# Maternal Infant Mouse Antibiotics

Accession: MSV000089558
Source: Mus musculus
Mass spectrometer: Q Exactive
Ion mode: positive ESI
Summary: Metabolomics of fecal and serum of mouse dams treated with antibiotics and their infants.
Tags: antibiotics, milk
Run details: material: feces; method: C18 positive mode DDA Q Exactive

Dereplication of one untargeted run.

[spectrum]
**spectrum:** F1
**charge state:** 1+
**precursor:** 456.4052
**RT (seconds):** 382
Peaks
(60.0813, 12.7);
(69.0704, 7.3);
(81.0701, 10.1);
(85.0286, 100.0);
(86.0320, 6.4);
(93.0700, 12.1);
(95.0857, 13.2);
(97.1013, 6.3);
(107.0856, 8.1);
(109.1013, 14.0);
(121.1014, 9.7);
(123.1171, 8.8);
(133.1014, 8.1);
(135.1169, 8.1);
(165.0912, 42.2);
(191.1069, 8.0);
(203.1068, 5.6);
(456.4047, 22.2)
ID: Composition C27H54NO4+; not identified further. Class: Fatty Acyls. Confidence 0.99.
Peak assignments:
- 60.0813 C3H10N+
- 69.0704 C5H9+
- 81.0701 C6H9+
- 85.0286 C4H5O2+
- 93.0700 C7H9+
- 95.0857 C7H11+
- 97.1013 C7H13+
- 107.0856 C8H11+
- 109.1013 C8H13+
- 121.1014 C9H13+
- 123.1171 C9H15+
- 133.1014 C10H13+
- 135.1169 C10H15+
- 165.0912 C10H13O2+
- 191.1069 C12H15O2+
- 456.4047 precursor

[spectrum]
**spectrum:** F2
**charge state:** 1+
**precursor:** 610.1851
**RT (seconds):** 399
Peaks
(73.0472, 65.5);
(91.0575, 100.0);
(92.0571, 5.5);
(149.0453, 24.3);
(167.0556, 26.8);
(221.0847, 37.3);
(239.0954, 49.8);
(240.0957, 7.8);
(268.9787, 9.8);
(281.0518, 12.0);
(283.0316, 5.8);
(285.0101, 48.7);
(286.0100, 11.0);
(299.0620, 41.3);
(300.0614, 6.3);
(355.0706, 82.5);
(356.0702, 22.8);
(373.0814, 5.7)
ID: No confident match or formula.

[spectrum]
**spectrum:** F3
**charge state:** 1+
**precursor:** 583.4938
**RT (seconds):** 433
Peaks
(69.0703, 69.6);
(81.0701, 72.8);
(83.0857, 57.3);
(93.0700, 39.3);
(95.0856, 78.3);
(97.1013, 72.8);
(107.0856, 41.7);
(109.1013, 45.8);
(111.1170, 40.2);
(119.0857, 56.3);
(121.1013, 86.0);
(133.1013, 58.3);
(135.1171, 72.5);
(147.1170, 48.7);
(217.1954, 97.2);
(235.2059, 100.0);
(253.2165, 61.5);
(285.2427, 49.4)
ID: Formula C35H66O6 ([M+H]+), rings plus double bonds: 3. No structure assigned.
Peak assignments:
- 69.0703 C5H9+
- 81.0701 C6H9+
- 83.0857 C6H11+
- 93.0700 C7H9+
- 95.0856 C7H11+
- 97.1013 C7H13+
- 107.0856 C8H11+
- 109.1013 C8H13+
- 111.1170 C8H15+
- 119.0857 C9H11+
- 121.1013 C9H13+
- 133.1013 C10H13+
- 135.1171 C10H15+
- 147.1170 C11H15+
- 217.1954 C16H25+
- 235.2059 C16H27O+
- 253.2165 C16H29O2+
- 285.2427 C17H33O3+

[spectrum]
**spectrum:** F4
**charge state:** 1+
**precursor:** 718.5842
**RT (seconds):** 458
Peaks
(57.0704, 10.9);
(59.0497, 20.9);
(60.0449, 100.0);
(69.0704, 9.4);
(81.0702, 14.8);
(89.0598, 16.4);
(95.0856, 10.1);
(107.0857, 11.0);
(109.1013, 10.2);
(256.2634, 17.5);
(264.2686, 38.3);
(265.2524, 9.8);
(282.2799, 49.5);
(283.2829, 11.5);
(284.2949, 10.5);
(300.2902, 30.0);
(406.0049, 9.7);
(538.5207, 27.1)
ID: C40H80NO9+; most likely C40H79NO9 as [M+H]+. No structure assigned. Class: Fatty Acyls. Confidence 0.93.
Peak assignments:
- 57.0704 C4H9+
- 59.0497 C3H7O+
- 60.0449 C2H6NO+
- 69.0704 C5H9+
- 81.0702 C6H9+
- 95.0856 C7H11+
- 107.0857 C8H11+
- 109.1013 C8H13+
- 256.2634 C16H34NO+
- 264.2686 C18H34N+
- 265.2524 C18H33O+
- 282.2799 C18H36NO+
- 284.2949 C18H38NO+
- 300.2902 C18H38NO2+
- 538.5207 C34H68NO3+

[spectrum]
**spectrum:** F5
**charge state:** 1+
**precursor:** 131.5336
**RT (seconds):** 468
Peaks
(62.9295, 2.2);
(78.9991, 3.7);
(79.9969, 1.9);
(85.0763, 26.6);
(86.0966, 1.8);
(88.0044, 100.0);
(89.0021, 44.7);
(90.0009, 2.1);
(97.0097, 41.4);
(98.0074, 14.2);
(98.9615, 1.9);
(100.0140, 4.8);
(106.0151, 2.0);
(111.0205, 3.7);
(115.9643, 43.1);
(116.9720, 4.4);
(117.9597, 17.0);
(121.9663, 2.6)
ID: Unassigned.

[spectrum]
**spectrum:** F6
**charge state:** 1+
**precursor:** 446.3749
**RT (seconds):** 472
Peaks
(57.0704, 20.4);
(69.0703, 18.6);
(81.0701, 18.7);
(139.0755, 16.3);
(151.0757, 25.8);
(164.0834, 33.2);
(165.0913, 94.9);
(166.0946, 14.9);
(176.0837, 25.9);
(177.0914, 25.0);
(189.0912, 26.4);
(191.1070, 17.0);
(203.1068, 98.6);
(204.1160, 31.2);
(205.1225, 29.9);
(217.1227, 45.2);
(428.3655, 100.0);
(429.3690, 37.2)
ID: Level 4: C27H47N3O2 | [M+H]+.
Peak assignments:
- 57.0704 C4H9+
- 69.0703 C5H9+
- 81.0701 C6H9+
- 139.0755 C8H11O2+
- 151.0757 C9H11O2+
- 164.0834 C10H12O2+•
- 165.0913 C10H13O2+
- 176.0837 C11H12O2+•
- 177.0914 C11H13O2+
- 189.0912 C12H13O2+
- 191.1070 C12H15O2+
- 203.1068 C13H15O2+
- 205.1225 C13H17O2+
- 217.1227 C14H17O2+
- 428.3655 C27H46N3O+ loss of H2O
